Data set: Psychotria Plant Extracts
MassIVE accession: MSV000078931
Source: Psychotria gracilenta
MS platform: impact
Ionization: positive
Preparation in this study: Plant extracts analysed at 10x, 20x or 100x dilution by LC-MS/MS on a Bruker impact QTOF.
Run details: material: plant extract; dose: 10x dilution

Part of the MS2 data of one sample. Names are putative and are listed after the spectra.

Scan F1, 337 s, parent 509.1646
119.050	85 (C8H7O+)
147.045	205 (C9H7O2+)
175.039	440 (C10H7O3+)
176.043	96
179.069	38
207.066	999 (C11H11O4+)
208.069	126
209.069	36
229.048	89 (C11H10NaO4+)
230.051	34
263.093	23
323.036	23
391.102	118 (C19H19O9+)
392.105	35
409.108	82
509.169	51 (C22H30NaO12+ precursor)
Scan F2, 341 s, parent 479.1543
117.035	66
127.041	21
134.033	22
137.062	20
145.029	376
146.032	42
149.059	46
177.055	999 (C10H9O3+)
178.058	103
179.059	24
199.038	99 (C12H7O3+)
231.065	22
339.108	28
361.087	50
362.089	27
379.098	63
380.104	41
479.151	32 (C21H28NaO11+ precursor)
Scan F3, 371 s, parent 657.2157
137.061	743
161.056	118
201.056	270
207.068	112
214.056	107
277.086	192 (C18H13O3+)
290.076	156 (C13H15NaO6+•)
297.122	110
303.111	221
304.983	133
305.081	512 (C19H13O4+)
306.085	230
307.097	251 (C19H15O4+)
325.103	189
337.107	999 (C20H17O5+)
338.111	257
469.144	118
481.145	128 (C24H26NaO9+)
517.163	237
539.149	287
557.161	251 (C26H30NaO12+)
657.218	295 (C31H38NaO14+ precursor)
Scan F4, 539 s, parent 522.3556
121.098	70
125.003	185
131.979	103
166.071	176
166.186	125
184.075	999 (C12H10NO+)
185.078	75
186.080	103
200.873	99
205.106	59
233.042	64
267.990	86
270.944	97
295.192	59
304.014	86
370.985	81
387.162	84
413.189	88
447.197	112
504.354	59

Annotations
F1 (509.1646): Ion C22H30NaO12+, likely [M+Na]+ of C22H30O12; structure open. Likely class: Cinnamic acids and derivatives. (p = 0.96)
F2 (479.1543): Ion C21H28NaO11+, likely [M+Na]+ of C21H28O11; structure open.
F3 (657.2157): The ion is C31H38NaO14+. Another ion of the same compound would help confirm this.
F4 (522.3556): The ion is C26H53NO7P+. Likely class: Glycerophospholipids.
